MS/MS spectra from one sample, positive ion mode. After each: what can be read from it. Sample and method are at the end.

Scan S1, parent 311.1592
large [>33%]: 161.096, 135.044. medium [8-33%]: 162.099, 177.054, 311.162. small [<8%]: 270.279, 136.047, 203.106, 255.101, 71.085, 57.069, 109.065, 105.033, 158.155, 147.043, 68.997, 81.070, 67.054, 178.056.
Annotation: [M+H]+ of C20H22O3: Avobenzone, COc1ccc(C(=O)CC(=O)c2ccc(C(C)(C)C)cc2)cc1. (p = 0.98). RT = 10.4 min.
Ranked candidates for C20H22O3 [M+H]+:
- Avobenzone, COc1ccc(C(=O)CC(=O)c2ccc(C(C)(C)C)cc2)cc1 (98%)
- other (2%)
Peak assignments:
- 135.044 = C8H7O2+ methylenedioxybenzyl or methoxybenzoyl
- 161.096 = C11H13O+ (*C(=O)c1ccc(C(C)(C)C)cc1)
- 177.054 = C10H9O3+ (*C(=O)CC(=O)c1ccc(OC)cc1)
- 311.162 = precursor

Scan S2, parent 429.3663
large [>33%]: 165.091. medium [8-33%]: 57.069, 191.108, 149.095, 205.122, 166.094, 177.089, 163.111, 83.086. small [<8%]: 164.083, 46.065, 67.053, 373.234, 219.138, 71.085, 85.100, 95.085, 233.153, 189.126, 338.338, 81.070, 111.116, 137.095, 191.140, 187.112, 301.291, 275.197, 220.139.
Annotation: The ion is C29H49O2+. (p = 0.99). RT = 12.1 min.
Ranked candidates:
- Cc1c(C)c2c(c(C)c1O)C=CC(C)(CCCC(C)CCCC(C)CCCC(C)C)O2 as [M+H]+ (12%)
- Tocopherylquinone, CC1=C(C)C(=O)C(CCC(C)(O)CCCC(C)CCCC(C)CCCC(C)C)=C(C)C1=O as [M+H-H2O]+ (9%)
- Cc1c(C)c2c(c(C)c1O)CCC(C)(CCCC(C)CCCC(C)CCCC(C)(C)O)O2 as [M+H-H2O]+ (4%)
- 13-hydroxy-alpha-tocopherol, Cc1c(C)c2c(c(C)c1O)CCC(C)(CCCC(C)CCCC(C)CCCC(C)CO)O2 as [M+H-H2O]+ (3%)
- other (72%)
Peak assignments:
- 67.053 = C5H7+
- 71.085 = C5H11+
- 81.070 = C6H9+
- 83.086 = C6H11+
- 85.100 = C6H13+
- 95.085 = C7H11+
- 111.116 = C8H15+
- 137.095 = C9H13O+
- 149.095 = C10H13O+
- 163.111 = C11H15O+
- 165.091 = C10H13O2+
- 189.126 = C13H17O+
- 205.122 = C13H17O2+
- 219.138 = C14H19O2+
- 233.153 = C15H21O2+

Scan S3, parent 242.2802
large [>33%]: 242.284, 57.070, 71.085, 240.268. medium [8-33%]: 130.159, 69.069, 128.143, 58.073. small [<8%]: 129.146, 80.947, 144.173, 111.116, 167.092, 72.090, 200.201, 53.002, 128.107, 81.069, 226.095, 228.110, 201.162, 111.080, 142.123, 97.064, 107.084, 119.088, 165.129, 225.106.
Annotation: The ion is C16H36N+. Class: Organonitrogen compounds. (p = 0.92). RT = 15.6 min.
Peak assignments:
- 57.070 = C4H9+
- 69.069 = C5H9+
- 71.085 = C5H11+
- 128.143 = C8H18N+
- 130.159 = C8H20N+
- 242.284 = precursor

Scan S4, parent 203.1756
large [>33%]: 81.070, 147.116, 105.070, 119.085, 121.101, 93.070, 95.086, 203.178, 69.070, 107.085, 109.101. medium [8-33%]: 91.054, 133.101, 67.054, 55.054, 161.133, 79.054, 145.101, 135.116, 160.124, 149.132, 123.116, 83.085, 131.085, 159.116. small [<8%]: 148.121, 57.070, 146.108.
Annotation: The ion is C15H23+. (p = 0.92). RT = 10.2 min.
Peak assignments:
- 55.054 = C4H7+
- 57.070 = C4H9+
- 67.054 = C5H7+
- 69.070 = C5H9+
- 79.054 = C6H7+
- 81.070 = C6H9+
- 83.085 = C6H11+
- 91.054 = C7H7+
- 93.070 = C7H9+
- 95.086 = C7H11+
- 105.070 = C8H9+
- 107.085 = C8H11+
- 109.101 = C8H13+
- 119.085 = C9H11+
- 121.101 = C9H13+
- 123.116 = C9H15+
- 131.085 = C10H11+
- 133.101 = C10H13+
- 135.116 = C10H15+
- 145.101 = C11H13+
- 147.116 = C11H15+
- 149.132 = C11H17+
- 159.116 = C12H15+
- 160.124 = C12H16+•
- 161.133 = C12H17+
- 203.178 = precursor

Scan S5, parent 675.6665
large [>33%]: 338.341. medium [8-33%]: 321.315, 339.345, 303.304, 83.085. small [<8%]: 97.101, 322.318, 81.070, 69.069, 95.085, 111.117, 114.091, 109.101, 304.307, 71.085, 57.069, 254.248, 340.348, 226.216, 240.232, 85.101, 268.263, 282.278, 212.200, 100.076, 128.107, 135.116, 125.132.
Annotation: The ion is C44H87N2O2+. (p = 0.99). RT = 11.1 min.
Peak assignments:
- 69.069 = C5H9+
- 81.070 = C6H9+
- 83.085 = C6H11+
- 95.085 = C7H11+
- 97.101 = C7H13+
- 111.117 = C8H15+
- 303.304 = C22H39+
- 321.315 = C22H41O+
- 338.341 = C22H44NO+

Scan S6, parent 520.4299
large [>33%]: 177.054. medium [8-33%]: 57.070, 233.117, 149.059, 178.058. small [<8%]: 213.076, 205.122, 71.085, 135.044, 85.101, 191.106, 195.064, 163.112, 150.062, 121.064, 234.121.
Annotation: Likely formula C32H54O4 ([M+NH4]+, ion C32H58NO4+). (p = 0.93). RT = 12.1 min.
Peak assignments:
- 57.070 = C4H9+
- 71.085 = C5H11+
- 85.101 = C6H13+
- 135.044 = C8H7O2+
- 149.059 = C9H9O2+
- 177.054 = C10H9O3+
- 191.106 = C12H15O2+
- 205.122 = C13H17O2+
- 233.117 = C14H17O3+

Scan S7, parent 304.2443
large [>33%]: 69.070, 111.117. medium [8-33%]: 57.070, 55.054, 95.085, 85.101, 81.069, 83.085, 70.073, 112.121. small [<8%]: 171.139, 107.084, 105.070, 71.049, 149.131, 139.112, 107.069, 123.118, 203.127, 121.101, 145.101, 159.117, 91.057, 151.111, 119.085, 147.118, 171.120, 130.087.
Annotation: Likely formula C16H30O4 ([M+NH4]+, ion C16H34NO4+). (p = 0.97). RT = 9.8 min.
Ranked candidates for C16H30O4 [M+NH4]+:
- 2,2,4-Trimethyl-1,3-pentadienol diisobutyrate, CC(C)C(=O)OCC(C)(C)C(OC(=O)C(C)C)C(C)C (30%)
- dipropan-2-yl 2-(2-methylpropyl)-2-propan-2-ylpropanedioate, CC(C)CC(C(=O)OC(C)C)(C(=O)OC(C)C)C(C)C (6%)
- 2,4,4-trimethylpentane-1,3-diyl bis(2-methylpropanoate), CC(C)C(=O)OCC(C)C(OC(=O)C(C)C)C(C)(C)C (5%)
- other (59%)
Peak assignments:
- 55.054 = C4H7+
- 57.070 = C4H9+
- 69.070 = C5H9+
- 71.049 = C4H7O+
- 81.069 = C6H9+
- 83.085 = C6H11+
- 85.101 = C6H13+
- 95.085 = C7H11+
- 105.070 = C8H9+
- 111.117 = C8H15+
- 121.101 = C9H13+
- 139.112 = C9H15O+
- 171.139 = C10H19O2+
- 203.127 = C10H19O4+

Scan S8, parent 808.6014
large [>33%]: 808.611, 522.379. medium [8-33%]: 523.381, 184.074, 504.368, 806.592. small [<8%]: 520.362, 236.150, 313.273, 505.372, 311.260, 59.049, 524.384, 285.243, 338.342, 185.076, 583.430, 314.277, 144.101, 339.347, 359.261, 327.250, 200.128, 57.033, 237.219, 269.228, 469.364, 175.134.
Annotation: Lipid: DGTS 40:8 (C50H81NO7, [M+H]+). RT = 11.6 min.
Peak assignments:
- 59.049 = C3H7O+
- 236.150 = C10H22NO5+
- 285.243 = C17H33O3+
- 313.273 = C19H37O3+
- 338.342 = C22H44NO+
- 504.368 = C30H50NO5+
- 520.362 = C30H50NO6+
- 522.379 = C30H52NO6+
- 808.611 = precursor

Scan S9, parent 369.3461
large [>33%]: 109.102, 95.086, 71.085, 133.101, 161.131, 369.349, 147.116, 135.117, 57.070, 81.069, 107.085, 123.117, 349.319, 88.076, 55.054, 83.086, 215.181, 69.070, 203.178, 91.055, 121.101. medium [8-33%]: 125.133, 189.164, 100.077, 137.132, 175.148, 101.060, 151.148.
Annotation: The ion is C27H45+. (p = 1.00). RT = 11.8 min.
Peak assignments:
- 55.054 = C4H7+
- 57.070 = C4H9+
- 69.070 = C5H9+
- 71.085 = C5H11+
- 81.069 = C6H9+
- 83.086 = C6H11+
- 91.055 = C7H7+
- 95.086 = C7H11+
- 107.085 = C8H11+
- 109.102 = C8H13+
- 121.101 = C9H13+
- 123.117 = C9H15+
- 125.133 = C9H17+
- 133.101 = C10H13+
- 135.117 = C10H15+
- 137.132 = C10H17+
- 147.116 = C11H15+
- 151.148 = C11H19+
- 175.148 = C13H19+
- 189.164 = C14H21+
- 369.349 = precursor

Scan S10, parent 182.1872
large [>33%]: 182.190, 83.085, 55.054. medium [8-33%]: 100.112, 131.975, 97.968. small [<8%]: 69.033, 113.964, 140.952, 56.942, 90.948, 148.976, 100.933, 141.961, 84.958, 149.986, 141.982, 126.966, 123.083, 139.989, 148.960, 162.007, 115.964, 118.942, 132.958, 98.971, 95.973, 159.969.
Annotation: The ion is C12H24N+. (p = 0.92). RT = 5.5 min.
Peak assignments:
- 55.054 = C4H7+
- 83.085 = C6H11+
- 100.112 = C6H14N+
- 182.190 = precursor

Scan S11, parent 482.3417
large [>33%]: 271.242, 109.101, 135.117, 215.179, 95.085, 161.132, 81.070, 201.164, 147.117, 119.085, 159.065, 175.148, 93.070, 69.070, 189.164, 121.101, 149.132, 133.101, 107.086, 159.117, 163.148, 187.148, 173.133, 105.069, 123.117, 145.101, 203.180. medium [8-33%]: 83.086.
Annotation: Likely formula C27H44O6 ([M+NH4]+, ion C27H48NO6+). (p = 0.95). RT = 9.9 min.
Peak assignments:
- 69.070 = C5H9+
- 81.070 = C6H9+
- 83.086 = C6H11+
- 93.070 = C7H9+
- 95.085 = C7H11+
- 105.069 = C8H9+
- 107.086 = C8H11+
- 109.101 = C8H13+
- 119.085 = C9H11+
- 121.101 = C9H13+
- 123.117 = C9H15+
- 133.101 = C10H13+
- 135.117 = C10H15+
- 145.101 = C11H13+
- 147.117 = C11H15+
- 149.132 = C11H17+
- 159.065 = C7H11O4+
- 159.117 = C12H15+
- 161.132 = C12H17+
- 163.148 = C12H19+
- 173.133 = C13H17+
- 175.148 = C13H19+
- 187.148 = C14H19+
- 189.164 = C14H21+
- 201.164 = C15H21+
- 203.180 = C15H23+
- 215.179 = C16H23+
- 271.242 = C20H31+

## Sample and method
Sample origin: Taonia atomaria
Mass spectrometer: LCMS q-Tof
Preparation in this study: Fronds dipped 5 s in methanol; UHPLC (Kinetex phenylhexyl) with Bruker QToF Impact II, positive ESI; XCMS processing.
Extract: methanol, 5 s dip
Material: algal surface extract
Project: Taonia atomaria surface metabolome 2017 monitoring
